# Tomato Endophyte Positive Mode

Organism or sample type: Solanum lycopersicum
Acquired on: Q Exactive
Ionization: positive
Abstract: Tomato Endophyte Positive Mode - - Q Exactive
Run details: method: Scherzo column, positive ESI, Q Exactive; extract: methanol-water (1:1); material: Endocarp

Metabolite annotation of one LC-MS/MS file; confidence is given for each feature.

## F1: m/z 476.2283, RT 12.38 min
above 50% of base peak: 148.061 [C5H10NO4+], 301.180 [C19H25O3+] | 10-50%: 84.045 [C4H6NO+], 102.055 [C4H8NO2+], 130.050 [C5H8NO3+], 283.169 [C19H23O2+], 476.227 [precursor] | below 10%: 95.086, 97.065, 107.086, 119.086, 237.163, 241.160, 255.174 [C18H23O+], 265.159 [C19H21O+], 273.185 [C18H25O2+], 447.348
Assignment: Ion formula C25H34NO8+; adduct and structure open.

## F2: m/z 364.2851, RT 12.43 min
above 50% of base peak: 121.065 [C8H9O+] | 10-50%: 138.091 [C8H12NO+], 346.275 [C22H36NO2+ (H2O lost)] | below 10%: 93.070 [C7H9+], 164.071 [C9H10NO2+], 364.286 [precursor]
Assignment: C22H38NO3+; most likely C22H37NO3 as [M+H]+. No structure assigned. Class: Phenols.
Candidates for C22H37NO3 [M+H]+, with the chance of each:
  3-hydroxytetradecanoyl tyramine, CCCCCCCCCCCC(O)CC(=O)NCCc1ccc(O)cc1 (in silico), p=0.07
  CCCCCCC(O)CCCCCCC(=O)NCCc1ccc(O)cc1 (in silico), p=0.04
  not listed, p=0.89

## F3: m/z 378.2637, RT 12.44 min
above 50% of base peak: 378.265 [precursor] | 10-50%: 150.128 [C10H16N+], 180.102 [C10H14NO2+], 218.154 [C14H20NO+], 236.165 [C14H22NO2+] | below 10%: 80.050 [C5H6N+], 87.044 [C4H7O2+], 94.065 [C6H8N+], 148.076 [C9H10NO+], 162.092 [C10H12NO+], 166.087 [C9H12NO2+], 192.102 [C11H14NO2+], 206.154 [C13H20NO+], 262.180 [C16H24NO2+], 263.184, 321.189, 342.244 [C22H32NO2+ (2 H2O lost)], 360.255 [C22H34NO3+ (H2O lost)]
Assignment: Ion formula C22H36NO4+; adduct and structure open.

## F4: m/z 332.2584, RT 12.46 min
above 50% of base peak: 121.065 [C8H9O+] | 10-50%: 138.092 [C8H12NO+], 332.259 [precursor] | below 10%: 93.070 [C7H9+]
Assignment: Ion formula C21H34NO2+; adduct and structure open. Class: Phenols.

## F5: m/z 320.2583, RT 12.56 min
above 50% of base peak: 121.065 [C8H9O+] | 10-50%: 138.092 [C8H12NO+], 320.259 [precursor] | below 10%: 93.070 [C7H9+]
Assignment: Level 2: C20H33NO2 | [M+H]+ | CCCCCCCCCCCC(=O)NCCc1ccc(O)cc1 Branching and double-bond position are not determined by this spectrum.

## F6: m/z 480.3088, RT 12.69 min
above 50% of base peak: 339.290 [C21H39O3+] | 10-50%: 81.070 [C6H9+], 83.086 [C6H11+], 95.086 [C7H11+] | below 10%: 71.086, 93.070, 97.101 [C7H13+], 109.101 [C8H13+], 121.101 [C9H13+], 135.117
Assignment: Level 3: LPE 18:1 | C23H46NO7P | [M+H]+. The chain is known only by its carbons and double bonds.

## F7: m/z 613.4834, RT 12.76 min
above 50% of base peak: 81.070 [C6H9+], 613.483 [precursor] | 10-50%: 79.054 [C6H7+], 91.054 [C7H7+], 93.070 [C7H9+], 95.086 [C7H11+], 105.070 [C8H9+], 107.086 [C8H11+], 109.101 [C8H13+], 119.086 [C9H11+], 121.101 [C9H13+], 131.086 [C10H11+], 133.101 [C10H13+], 135.117 [C10H15+], 145.101 [C11H13+], 147.117 [C11H15+], 159.117 [C12H15+], 335.258 [C21H35O3+]
Assignment: Ion formula C39H65O5+; adduct and structure open.

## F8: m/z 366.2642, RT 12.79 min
above 50% of base peak: 307.226 [C19H31O3+ (C2H5NO lost)], 366.265 [precursor] | 10-50%: 71.086 [C5H11+], 81.070 [C6H9+], 93.070 [C7H9+], 95.086 [C7H11+], 99.081 [C6H11O+], 150.128 [C10H16N+], 151.112 [C10H15O+], 154.123 [C9H16NO+], 177.128 [C12H17O+], 226.181 [C13H24NO2+], 264.232 [C17H30NO+], 274.216 [C18H28NO+ (C3H8O3 lost)], 275.201 [C18H27O2+ (C3H9NO2 lost)], 292.227 [C18H30NO2+ (C3H6O2 lost)], 306.242 [C19H32NO2+ (C2H4O2 lost)], 324.253 [C19H34NO3+ (C2H2O lost)]
Assignment: Ion formula C21H36NO4+; adduct and structure open.
